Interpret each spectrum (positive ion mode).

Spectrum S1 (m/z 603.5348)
- +++ [above 33% of base peak]: 603.5349 [C39H71O4+ (precursor)]
- ++ [8-33%]: 69.0701 [C5H9+]	81.0700 [C6H9+]	83.0856 [C6H11+]	95.0856 [C7H11+]	97.1012 [C7H13+]	109.1013 [C8H13+]	121.1012 [C9H13+]	135.1168 [C10H15+]	265.2526 [C18H33O+]
- + [below 8%]: 111.1168 [C8H15+]	123.1168 [C9H15+]	149.1326 [C11H17+]	247.2420 [C18H31+]
Result: The ion is C39H71O4+. Likely class: Glycerolipids.

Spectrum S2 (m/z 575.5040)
- +++ [above 33% of base peak]: 575.5052 [C37H67O4+ (precursor)]
- ++ [8-33%]: 69.0701 [C5H9+]	81.0699 [C6H9+]	83.0855 [C6H11+]	95.0857 [C7H11+]	97.1012 [C7H13+]	109.1007 [C8H13+]	121.1013 [C9H13+]
- + [below 8%]: 55.0547 [C4H7+]	67.0546 [C5H7+]	123.1176 [C9H15+]	254.0516	265.2543	543.8771
Result: Best ion formula, uncertain: C37H67O4+.

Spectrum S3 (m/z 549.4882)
- +++ [above 33% of base peak]: 549.4876 [C35H65O4+ (precursor)]
- ++ [8-33%]: 71.0857 [C5H11+]	81.0700 [C6H9+]	83.0857 [C6H11+]	95.0855 [C7H11+]	96.9282	97.1016 [C7H13+]	102.0179	109.1015 [C8H13+]	314.7411	512.5763
Result: The ion is C35H65O4+.

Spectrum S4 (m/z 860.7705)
- +++ [above 33% of base peak]: 561.4869 [C36H65O4+]	575.5031 [C37H67O4+]	589.5156	601.5184 [C39H69O4+]
- ++ [8-33%]: 59.9306	129.0747	219.8709	284.9377	387.7100	417.2664	563.5009
Result: triacylglycerol; TG 51:3; C54H98O6; [M+NH4]+.

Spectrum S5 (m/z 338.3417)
- +++ [above 33% of base peak]: 321.3157 [C22H41O+ (NH3 lost)]	338.3416 [C22H44NO+ (precursor)]
- ++ [8-33%]: 57.0702 [C4H9+]	69.0701 [C5H9+]	71.0857 [C5H11+]	81.0700 [C6H9+]	83.0856 [C6H11+]	95.0857 [C7H11+]	97.1013 [C7H13+]	109.1014 [C8H13+]	111.1172 [C8H15+]	114.0917 [C6H12NO+]	135.1168 [C10H15+]	303.3064
Result: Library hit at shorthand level: FA 22:1 amide | C22H43NO | [M+H]+. Compound class: fatty acid amide.

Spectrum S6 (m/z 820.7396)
- +++ [above 33% of base peak]: 523.4729 [C33H63O4+]	547.4724 [C35H63O4+]	549.4891 [C35H65O4+]
- ++ [8-33%]: 81.0701 [C6H9+]	95.0856 [C7H11+]	313.2739 [C19H37O3+]	521.4552 [C33H61O4+]	535.4686	575.4990
- + [below 8%]: 71.0855 [C5H11+]	109.1012 [C8H13+]	149.1333 [C11H17+]	551.5044 [C35H67O4+]	579.2092
Result: Level 3: TG 48:2 | C51H94O6 | [M+NH4]+.

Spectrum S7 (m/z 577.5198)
- +++ [above 33% of base peak]: 577.5200 [C37H69O4+ (precursor)]
- ++ [8-33%]: 57.0702 [C4H9+]	69.0701 [C5H9+]	71.0857 [C5H11+]	81.0699 [C6H9+]	83.0857 [C6H11+]	85.1014 [C6H13+]	95.0856 [C7H11+]	97.1012 [C7H13+]	109.1013 [C8H13+]	123.1169 [C9H15+]	239.2365 [C16H31O+]	265.2526 [C18H33O+]
- + [below 8%]: 135.1168 [C10H15+]
Result: The ion is C37H69O4+. Likely class: Glycerolipids.

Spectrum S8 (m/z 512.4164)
- +++ [above 33% of base peak]: 89.0598 [C4H9O2+]	133.0859 [C6H13O3+]	327.2016 [C14H31O8+]
- ++ [8-33%]: 177.1126 [C8H17O4+]
- + [below 8%]: 112.0487	182.9479	193.9552	221.1396	239.1484 [C10H23O6+]	256.2631 [C16H34NO+]	259.1471	286.1080	350.7361	388.9521
Result: C26H58NO8+; most likely C26H54O8 as [M+NH4]+. No structure assigned. Likely class: Organooxygen compounds.
Chance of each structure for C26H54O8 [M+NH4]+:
  Dodecylheptaglycol, CCCCCCCCCCCCOCCOCCOCCOCCOCCOCCOCCO: 0.30
  CCCCCCCCCCC(C)OCCOCCOCCOCCOCCOCCOCCO (in silico): 0.05
  something else: 0.65

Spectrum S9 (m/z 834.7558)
- +++ [above 33% of base peak]: 535.4732 [C34H63O4+]	549.4894 [C35H65O4+]	561.4861 [C36H65O4+]	563.5037 [C36H67O4+]
- ++ [8-33%]: 81.0701 [C6H9+]	83.0856 [C6H11+]	95.0855 [C7H11+]	109.1013 [C8H13+]	339.2888 [C21H39O3+]	575.5053 [C37H67O4+]	589.5209 [C38H69O4+]
- + [below 8%]: 135.1168 [C10H15+]	537.4858 [C34H65O4+]	577.5173 [C37H69O4+]
Result: triacylglycerol; TG 49:2; C52H96O6; [M+NH4]+.

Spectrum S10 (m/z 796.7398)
- +++ [above 33% of base peak]: 523.4721 [C33H63O4+]	537.4909	551.5086
- ++ [8-33%]: 67.0593	83.0328	83.0859 [C6H11+]	95.0858 [C7H11+]	106.9175	152.9209	201.9276	256.9515	394.2147	509.4538	545.6501
Result: triacylglycerol; TG 46:0; C49H94O6; [M+NH4]+. Sum composition; the individual chains are not resolved.

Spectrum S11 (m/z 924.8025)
- +++ [above 33% of base peak]: 95.0855 [C7H11+]	339.2886 [C21H39O3+]	601.5197 [C39H69O4+]	627.5251 [C40H69NO4+•]
- ++ [8-33%]: 83.0856 [C6H11+]	115.9336	152.1004	163.0788	201.1371	575.5023 [C37H67O4+]	625.5145	656.9078
Result: The ion is C59H106NO6+. Likely class: Glycerolipids.

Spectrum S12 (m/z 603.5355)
- +++ [above 33% of base peak]: 603.5355 [C39H71O4+ (precursor)]
- ++ [8-33%]: 81.0700 [C6H9+]	83.0858 [C6H11+]	95.0855 [C7H11+]	97.1014 [C7H13+]	109.1012 [C8H13+]	265.2522 [C18H33O+]	406.8108
- + [below 8%]: 69.0701 [C5H9+]	71.0856 [C5H11+]	93.0702 [C7H9+]	237.0411	488.8699	545.0039
Result: C39H71O4+; most likely C39H72O5 as [M+H-H2O]+. No structure assigned. Likely class: Glycerolipids.

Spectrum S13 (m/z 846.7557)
- +++ [above 33% of base peak]: 549.4813	575.5028 [C37H67O4+]	577.5125
- ++ [8-33%]: 81.0701 [C6H9+]	102.0026	316.7088	523.4696	573.4859 [C37H65O4+]
Result: C53H100NO6+; most likely C53H96O6 as [M+NH4]+. No structure assigned. Likely class: Glycerolipids.

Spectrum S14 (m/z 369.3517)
- +++ [above 33% of base peak]: 369.3517 [C27H45+ (precursor)]
- ++ [8-33%]: 81.0700 [C6H9+]	95.0856 [C7H11+]	109.1013 [C8H13+]	135.1168 [C10H15+]	147.1170 [C11H15+]	149.1326 [C11H17+]	161.1326 [C12H17+]	175.1483 [C13H19+]
- + [below 8%]: 83.0856 [C6H11+]	189.1635 [C14H21+]	215.1797 [C16H23+]	243.2113 [C18H27+]	287.2737 [C21H35+ (C6H10 lost)]
Result: The ion is C27H45+. Likely class: Steroids and steroid derivatives.

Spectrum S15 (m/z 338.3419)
- +++ [above 33% of base peak]: 303.3045 [C22H39+ (H2O + NH3 lost)]	321.3159 [C22H41O+ (NH3 lost)]	338.3417 [C22H44NO+ (precursor)]
- ++ [8-33%]: 71.0857 [C5H11+]	81.0699 [C6H9+]	83.0856 [C6H11+]	95.0855 [C7H11+]	97.1012 [C7H13+]	109.1011 [C8H13+]	111.1171 [C8H15+]	114.0914 [C6H12NO+]	121.1013 [C9H13+]	135.1170 [C10H15+]	149.1329 [C11H17+]
Result: C22H43NO, seen as [M+H]+: FA 22:1 amide. Class: fatty acid amide.

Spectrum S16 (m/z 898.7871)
- +++ [above 33% of base peak]: 575.5052 [C37H67O4+]	577.5170 [C37H69O4+]
- ++ [8-33%]: 67.0545 [C5H7+]	69.0701 [C5H9+]	71.0859 [C5H11+]	81.0697 [C6H9+]	95.0857 [C7H11+]	121.1010 [C9H13+]	135.1172 [C10H15+]	313.2733 [C19H37O3+]	339.2885 [C21H39O3+]	599.5012	601.5204 [C39H69O4+]	627.5332 [C41H71O4+]
Result: Lipid: TG 54:5 (C57H100O6, [M+NH4]+).

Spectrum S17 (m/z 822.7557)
- +++ [above 33% of base peak]: 523.4739 [C33H63O4+]	549.4905 [C35H65O4+]	551.5025 [C35H67O4+]	577.5201 [C37H69O4+]
- ++ [8-33%]: 81.0701 [C6H9+]	95.0859 [C7H11+]	97.1013 [C7H13+]	535.4738 [C34H63O4+]	563.5055 [C36H67O4+]
- + [below 8%]: 83.0855 [C6H11+]	85.1011 [C6H13+]	111.1172 [C8H15+]	537.4879 [C34H65O4+]	549.4189
Result: Lipid: TG 48:1 (C51H96O6, [M+NH4]+).

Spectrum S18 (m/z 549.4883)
- +++ [above 33% of base peak]: 549.4899 [C35H65O4+ (precursor)]
- ++ [8-33%]: 71.0859 [C5H11+]	83.0856 [C6H11+]	95.0857 [C7H11+]
- + [below 8%]: 56.0419	57.0703 [C4H9+]	89.0525	97.1014 [C7H13+]	276.2299	312.2859
Result: The ion is C35H65O4+.

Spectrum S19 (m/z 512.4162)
- +++ [above 33% of base peak]: 89.0598 [C4H9O2+]	133.0861 [C6H13O3+]	327.2012 [C14H31O8+]
- ++ [8-33%]: 177.1123 [C8H17O4+]	256.2641 [C16H34NO+]	283.2634
- + [below 8%]: 104.9610	113.1526	134.0225	149.9944
Result: C26H58NO8+; most likely C26H54O8 as [M+NH4]+. No structure assigned. Likely class: Organooxygen compounds.
Chance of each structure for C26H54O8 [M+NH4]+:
  Dodecylheptaglycol, CCCCCCCCCCCCOCCOCCOCCOCCOCCOCCOCCO: 0.30
  CCCCCCCCCCC(C)OCCOCCOCCOCCOCCOCCOCCO (in silico): 0.05
  something else: 0.65

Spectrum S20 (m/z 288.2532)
- +++ [above 33% of base peak]: 88.0759 [C4H10NO+]	106.0864 [C4H12NO2+]
- ++ [8-33%]: 227.2010 [C14H27O2+ (C2H7NO lost)]	288.2540 [C16H34NO3+ (precursor)]
- + [below 8%]: 70.0653 [C4H8N+]	90.1184	270.2433 [C16H32NO2+ (H2O lost)]
Result: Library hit: Lauryl diethanolamide; C16H33NO3; [M+H]+; C(CCCC)CCCCCCC(=O)N(CCO)CCO. Branching and double-bond position are not determined by this spectrum. Belongs to Lipids and lipid-like molecules / Fatty Acyls. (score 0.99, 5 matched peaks).

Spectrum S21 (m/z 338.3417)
- +++ [above 33% of base peak]: 321.3150 [C22H41O+ (NH3 lost)]	338.3419 [C22H44NO+ (precursor)]
- ++ [8-33%]: 69.0702 [C5H9+]	81.0699 [C6H9+]	83.0856 [C6H11+]	95.0857 [C7H11+]	97.1013 [C7H13+]	109.1011 [C8H13+]	111.1170 [C8H15+]	135.1169 [C10H15+]	303.3046 [C22H39+ (H2O + NH3 lost)]
- + [below 8%]: 114.0918 [C6H12NO+]	125.1331 [C9H17+]	149.1329 [C11H17+]
Result: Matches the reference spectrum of FA 22:1 amide: C22H43NO, ion [M+H]+. Class: fatty acid amide.

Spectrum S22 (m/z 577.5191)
- +++ [above 33% of base peak]: 577.5202 [C37H69O4+ (precursor)]
- ++ [8-33%]: 57.0702 [C4H9+]	69.0702 [C5H9+]	81.0700 [C6H9+]	83.0856 [C6H11+]	95.0857 [C7H11+]	97.1015 [C7H13+]	109.1012 [C8H13+]
- + [below 8%]: 67.0546 [C5H7+]	71.0858 [C5H11+]	85.1011 [C6H13+]	121.1013 [C9H13+]	239.2367 [C16H31O+]	265.2510
Result: The ion is C37H69O4+. Likely class: Glycerolipids.

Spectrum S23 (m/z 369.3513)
- +++ [above 33% of base peak]: 369.3515 [C27H45+ (precursor)]
- ++ [8-33%]: 95.0856 [C7H11+]	109.1013 [C8H13+]	135.1167 [C10H15+]	147.1170 [C11H15+]	149.1322 [C11H17+]	161.1325 [C12H17+]	175.1481 [C13H19+]	243.2106 [C18H27+]
- + [below 8%]: 81.0700 [C6H9+]	189.1644 [C14H21+]	213.1961	215.1798 [C16H23+]	257.2271 [C19H29+]
Result: The ion is C27H45+. Likely class: Steroids and steroid derivatives.

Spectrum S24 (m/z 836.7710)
- +++ [above 33% of base peak]: 537.4888 [C34H65O4+]	549.4914	563.5068	565.5195 [C36H69O4+]	577.5193 [C37H69O4+]	591.5330 [C38H71O4+]
- ++ [8-33%]: 71.0858 [C5H11+]	81.0698 [C6H9+]	95.0856 [C7H11+]	109.1015 [C8H13+]	123.1173 [C9H15+]	308.1427	313.2713	551.4955
Result: [M+NH4]+ of TG 49:1, C52H98O6 (rule-based lipid annotation).

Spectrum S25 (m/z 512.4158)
- +++ [above 33% of base peak]: 89.0599 [C4H9O2+]	133.0860 [C6H13O3+]	177.1122 [C8H17O4+]	327.2014 [C14H31O8+]
- ++ [8-33%]: 256.2644 [C16H34NO+]
- + [below 8%]: 73.9456	181.0892	245.1452	283.2639	437.1154
Result: C26H58NO8+; most likely C26H54O8 as [M+NH4]+. No structure assigned. Likely class: Organooxygen compounds.
Chance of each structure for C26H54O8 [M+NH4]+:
  Dodecylheptaglycol, CCCCCCCCCCCCOCCOCCOCCOCCOCCOCCOCCO: 0.30
  CCCCCCCCCCC(C)OCCOCCOCCOCCOCCOCCOCCO (in silico): 0.05
  something else: 0.65

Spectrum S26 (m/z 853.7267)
- +++ [above 33% of base peak]: 853.7263 [C53H98NaO6+ (precursor)]
- + [below 8%]: 113.9951 [C4H2O4+•]	127.8391	253.1805 [C15H25O3+]	322.9515	547.4878 [C37H64NaO+]	571.4729 [C37H63O4+]	575.5068	577.5215 [C37H69O4+]	597.4865 [C37H66NaO4+]	599.5068	616.0180
Result: C53H98NaO6+; most likely C53H98O6 as [M+Na]+. No structure assigned. Likely class: Glycerolipids.

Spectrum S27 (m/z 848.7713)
- +++ [above 33% of base peak]: 549.4896 [C35H65O4+]	551.5060 [C35H67O4+]	575.5053 [C37H67O4+]	577.5205 [C37H69O4+]
- ++ [8-33%]: 81.0700 [C6H9+]	83.0856 [C6H11+]	95.0857 [C7H11+]	97.1016 [C7H13+]	219.2113 [C16H27+]	311.2582 [C19H35O3+]	313.2742 [C19H37O3+]	339.2889 [C21H39O3+]
- + [below 8%]: 123.1168 [C9H15+]	790.4180
Result: triacylglycerol; TG 50:2; C53H98O6; [M+NH4]+.

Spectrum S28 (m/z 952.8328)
- +++ [above 33% of base peak]: 95.0858 [C7H11+]	603.5323	627.5373 [C41H71O4+]	653.5494 [C43H73O4+]
- ++ [8-33%]: 85.0339	123.1173 [C9H15+]	180.8146	231.0611	473.4203 [C28H57O5+]	800.6881 [C51H92O6+•]
Result: triacylglycerol; TG 58:6; C61H106O6; [M+NH4]+.

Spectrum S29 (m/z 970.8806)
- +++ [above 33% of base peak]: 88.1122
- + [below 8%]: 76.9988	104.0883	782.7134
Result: The ion is C62H116NO6+. Likely class: Glycerolipids.

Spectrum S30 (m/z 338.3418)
- +++ [above 33% of base peak]: 321.3150 [C22H41O+ (NH3 lost)]	338.3417 [C22H44NO+ (precursor)]
- ++ [8-33%]: 69.0702 [C5H9+]	71.0859 [C5H11+]	83.0856 [C6H11+]	95.0859 [C7H11+]	97.1013 [C7H13+]	109.1015 [C8H13+]	111.1171 [C8H15+]	114.0916 [C6H12NO+]	121.1013 [C9H13+]	135.1172 [C10H15+]	149.1321 [C11H17+]	303.3048 [C22H39+ (H2O + NH3 lost)]
Result: FA 22:1 amide, C22H43NO, [M+H]+ (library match). The chain is known only by its carbons and double bonds. (fatty acid amide).

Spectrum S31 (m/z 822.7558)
- +++ [above 33% of base peak]: 549.4856	551.5026 [C35H67O4+]
- ++ [8-33%]: 81.9862	221.0091	328.0302	715.5893
Result: Level 3: TG 48:1 | C51H96O6 | [M+NH4]+.

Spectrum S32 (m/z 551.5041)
- +++ [above 33% of base peak]: 551.5031 [C35H67O4+ (precursor)]
- ++ [8-33%]: 57.0703 [C4H9+]	71.0858 [C5H11+]	85.1014 [C6H13+]	95.0857 [C7H11+]	109.1013 [C8H13+]
- + [below 8%]: 87.9482	106.8599	249.1611	402.1594
Result: The ion is C35H67O4+. Likely class: Glycerolipids.

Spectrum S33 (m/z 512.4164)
- +++ [above 33% of base peak]: 89.0598 [C4H9O2+]	133.0862 [C6H13O3+]	177.1124 [C8H17O4+]	327.2018 [C14H31O8+]
- ++ [8-33%]: 256.2658	283.1758 [C12H27O7+]
- + [below 8%]: 269.8087	283.2650	323.9369
Result: C26H58NO8+; most likely C26H54O8 as [M+NH4]+. No structure assigned. Likely class: Organooxygen compounds.
Chance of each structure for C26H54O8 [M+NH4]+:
  Dodecylheptaglycol, CCCCCCCCCCCCOCCOCCOCCOCCOCCOCCOCCO: 0.30
  CCCCCCCCCCC(C)OCCOCCOCCOCCOCCOCCOCCO (in silico): 0.05
  something else: 0.65

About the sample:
Species: Homo sapiens
Mass spectrometer: Thermo Q Exactive Orbitrap
This injection: material: LNCaP AI cells; extract: butanol-methanol (1:1); method: positive polarity, reversed-phase C18; strain: LNCaP AI; chromatography: Reversed phase; Acquity CSH C18 (100 x 2.1mm, 1.7um)
Study: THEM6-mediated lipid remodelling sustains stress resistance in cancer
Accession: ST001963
